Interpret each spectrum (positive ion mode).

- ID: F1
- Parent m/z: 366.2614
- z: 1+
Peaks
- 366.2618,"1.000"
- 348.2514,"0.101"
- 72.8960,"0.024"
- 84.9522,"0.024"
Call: The ion is C19H37NNaO4+. (p = 0.93). Retention 233 s.
Fragment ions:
- 348.2514 C19H35NNaO3+ (loss of H2O)
- 366.2618 precursor

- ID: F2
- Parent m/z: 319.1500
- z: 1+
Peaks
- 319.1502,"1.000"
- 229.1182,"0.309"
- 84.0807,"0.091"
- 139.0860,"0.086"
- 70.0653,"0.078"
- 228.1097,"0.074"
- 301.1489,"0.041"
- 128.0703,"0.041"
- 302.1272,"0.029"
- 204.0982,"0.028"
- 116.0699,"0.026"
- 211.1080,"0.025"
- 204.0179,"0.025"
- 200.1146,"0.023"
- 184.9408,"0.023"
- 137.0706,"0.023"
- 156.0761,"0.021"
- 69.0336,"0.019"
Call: Level 4: C13H22N2O7 | [M+H]+. Retention 19 s.
Fragment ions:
- 69.0336 C4H5O+
- 70.0653 C4H8N+
- 84.0807 C5H10N+
- 116.0699 C5H10NO2+
- 128.0703 C6H10NO2+
- 137.0706 C7H9N2O+
- 139.0860 C7H11N2O+
- 211.1080 C10H15N2O3+
- 228.1097 C10H16N2O4+•
- 229.1182 C10H17N2O4+ (loss of C3H6O3)
- 319.1502 precursor

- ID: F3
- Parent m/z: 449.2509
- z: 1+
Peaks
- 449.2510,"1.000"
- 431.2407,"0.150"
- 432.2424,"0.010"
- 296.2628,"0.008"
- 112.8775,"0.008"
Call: The ion is C23H38NaO7+. (p = 0.91). Retention 164 s.
Fragment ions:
- 431.2407 C23H36NaO6+ (loss of H2O)
- 449.2510 precursor

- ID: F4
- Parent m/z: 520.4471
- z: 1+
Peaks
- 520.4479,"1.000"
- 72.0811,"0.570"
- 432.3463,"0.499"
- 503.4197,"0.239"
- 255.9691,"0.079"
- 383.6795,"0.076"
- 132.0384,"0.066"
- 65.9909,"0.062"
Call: Likely formula C31H57N3O3 ([M+H]+, ion C31H58N3O3+). Class: Steroids and steroid derivatives. (p = 0.96). Retention 222 s.
Fragment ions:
- 72.0811 C4H10N+
- 432.3463 C27H46NO3+ (loss of C4H12N2)
- 503.4197 C31H55N2O3+ (loss of NH3)
- 520.4479 precursor
Ranked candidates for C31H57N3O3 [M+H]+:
- CC(CCC(=O)NCCCNCCCCN)C1CCC2C3CC(O)C4CC(O)CCC4(C)C3CCC12C (in silico) 13%
- CC(CCC(=O)NCCCCNCCCN)C1CCC2C3CCC4CC(O)CCC4(C)C3CC(O)C12C (in silico) 6%
- CC(CCC(=O)NCCCNCCCCN)C1CCC2C3C(O)CC4CC(O)CCC4(C)C3CCC12C (in silico) 3%
- other 78%

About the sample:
Sample origin: Rattus
Mass spectrometer: Q Exactive
Preparation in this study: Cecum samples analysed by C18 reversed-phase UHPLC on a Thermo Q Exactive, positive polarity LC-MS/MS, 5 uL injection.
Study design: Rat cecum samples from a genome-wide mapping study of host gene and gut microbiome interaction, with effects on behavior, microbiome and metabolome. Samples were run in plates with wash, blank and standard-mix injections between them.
Material: cecum
Method: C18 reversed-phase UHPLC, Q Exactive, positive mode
Title: SEED - Rat Cecum
Keywords: SEED, CMI, rat, cecum
